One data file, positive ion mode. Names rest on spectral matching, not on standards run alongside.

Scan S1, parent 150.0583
[133.032,14.2] <C5H9O2S+ loss of NH3>
[104.053,14.0] <C4H10NS+ loss of CH2O2>
[102.055,4.3] <C4H8NO2+ loss of CH4S>
[90.037,6.4] <C3H8NS+ loss of C2H4O2>
[86.060,100.0] <C4H8NO+ loss of CH4OS>
[75.044,5.7] <C3H7O2+ loss of C2H5NS>
[72.045,3.3]
[61.011,5.2] <C2H5S+ loss of C3H7NO2>
[57.034,7.9] <C3H5O+ loss of C2H7NOS>
[56.050,12.5] <C3H6N+ loss of C2H6O2S>
ID: The ion is C5H12NO2S+. Estimated probability 1.00. It comes off at 0.4 min.

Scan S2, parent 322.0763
[258.061,41.0] <C10H12NO7+ loss of CH2O2 + H2O>
[240.050,45.0] <C10H10NO6+ loss of CH6O4>
[216.033,34.7]
[212.055,90.2] <C9H10NO5+ loss of C2H6O5>
[194.045,68.7] <C9H8NO4+ loss of C2H8O6>
[174.040,27.1] <C6H8NO5+ loss of C5H8O5>
[145.050,49.6] <C6H9O4+ loss of C5H7NO6>
[130.050,34.1] <C5H8NO3+ loss of C6H8O7>
[85.028,27.1] <C4H5O2+>
[84.044,100.0] <C4H6NO+>
ID: C11H16NO10+; most likely C11H15NO10 as [M+H]+. No structure assigned. Estimated probability 0.98. It comes off at 0.4 min.

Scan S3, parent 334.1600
[229.118,12.0] <C10H17N2O4+ loss of C3H7NO3>
[201.123,93.0] <C9H17N2O3+ loss of C4H7NO4>
[169.134,100.0] <C9H17N2O+ loss of C4H7NO6>
[155.117,6.1] <C8H15N2O+ loss of C5H9NO6>
[141.054,7.3] <C7H9O3+ loss of C6H15N3O4>
[137.060,13.3] <C8H9O2+ loss of C5H15N3O5>
[114.066,45.9] <C4H8N3O+>
[100.076,73.3] <C5H10NO+>
[86.096,58.6] <C5H12N+>
[85.029,15.5] <C4H5O2+>
ID: C13H24N3O7+; most likely C13H23N3O7 as [M+H]+. No structure assigned. Estimated probability 0.98. It comes off at 0.5 min.

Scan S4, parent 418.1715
[225.097,45.4] <C9H13N4O3+ loss of C10H11NO3>
[183.065,32.1] <C9H11O4+>
[165.055,52.5] <C9H9O3+>
[164.082,35.9] <C8H10N3O+>
[156.077,100.0] <C6H10N3O2+>
[127.039,50.6] <C6H7O3+>
[114.066,67.2] <C4H8N3O+>
[110.071,49.0] <C5H8N3+>
[86.097,49.0] <C5H12N+>
[61.040,91.4]
ID: C19H24N5O6+; most likely C19H23N5O6 as [M+H]+. No structure assigned. Estimated probability 0.98. It comes off at 0.7 min.
Structure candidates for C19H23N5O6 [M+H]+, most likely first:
- NC(CC(=O)O)C(=O)NC(Cc1cnc[nH]1)C(=O)NC(Cc1ccccc1)C(=O)O: 43%
- NC(CC(=O)O)C(=O)NC(Cc1ccccc1)C(=O)NC(Cc1cnc[nH]1)C(=O)O: 3%
- none of these: 54%

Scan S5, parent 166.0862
[166.086,11.2] <precursor>
[142.061,3.0]
[131.049,3.4] <C9H7O+ loss of H2O + NH3>
[124.051,5.7]
[122.024,10.5]
[121.084,3.8]
[120.081,100.0] <C8H10N+ loss of CH2O2>
[103.054,3.4] <C8H7+ loss of CH5NO2>
ID: C9H11NO2, [M+H]+: Phenylalanine or an isomer (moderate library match). c1ccccc1CC(N)C(=O)O. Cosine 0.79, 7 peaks. It comes off at 0.8 min.

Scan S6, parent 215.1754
[215.175,65.9] <precursor>
[197.165,27.0] <C11H21N2O+ loss of H2O>
[180.138,100.0] <C11H18NO+ loss of H2O + NH3>
[155.070,18.4]
[152.143,23.5] <C10H18N+ loss of CH5NO2>
[151.075,19.8]
[137.133,14.0] <C10H17+ loss of CH6N2O2>
[126.091,18.0] <C7H12NO+ loss of C4H11NO>
[95.086,23.3] <C7H11+ loss of C4H12N2O2>
[72.081,84.8] <C4H10N+ loss of C7H13NO2>
ID: The ion is C11H23N2O2+. Estimated probability 0.92. It comes off at 0.9 min.

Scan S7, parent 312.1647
[192.051,4.5]
[180.088,11.3]
[141.102,3.8]
[133.086,17.1] <C6H13O3+ loss of C6H13NO5>
[128.053,3.4]
[115.075,100.0] <C6H11O2+ loss of C6H15NO6>
[97.065,24.3] <C6H9O+>
[85.028,11.9] <C4H5O2+>
[73.065,8.8] <C4H9O+>
[69.070,66.6] <C5H9+>
ID: C12H26NO8+; most likely C12H22O8 as [M+NH4]+. No structure assigned. Estimated probability 0.96. It comes off at 1.0 min.

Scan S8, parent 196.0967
[196.095,12.1] <precursor>
[178.086,8.5] <C10H12NO2+ loss of H2O>
[168.102,6.3] <C9H14NO2+ loss of CO>
[151.075,6.6] <C9H11O2+ loss of CH3NO>
[136.076,6.5] <C8H10NO+ loss of C2H4O2>
[121.028,100.0] <C7H5O2+ loss of C3H9NO>
[120.044,29.1] <C7H6NO+ loss of C3H8O2>
[111.044,6.9] <C6H7O2+ loss of C4H7NO>
[89.060,6.2] <C4H9O2+ loss of C6H5NO>
[70.065,8.1] <C4H8N+ loss of C6H6O3>
ID: C10H14NO3+; most likely C10H13NO3 as [M+H]+. No structure assigned. Estimated probability 0.75. It comes off at 1.0 min.
Structure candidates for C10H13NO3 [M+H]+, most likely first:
- Metyrosine, CC(N)(Cc1ccc(O)cc1)C(=O)O: 6%
- CC12C(=O)NC(=O)C1(C)C1CCC2O1: 4%
- none of these: 90%

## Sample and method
Source: Homo sapiens
Mass spectrometer: Q Exactive
Study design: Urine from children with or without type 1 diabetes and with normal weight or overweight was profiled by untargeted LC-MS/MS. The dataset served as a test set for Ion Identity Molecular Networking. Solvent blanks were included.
This injection: method: C18 RP-UHPLC, positive mode, Q Exactive; material: urine; clinical group: type 1 diabetes, overweight
Dataset: IIN - Seed Urine Data
MassIVE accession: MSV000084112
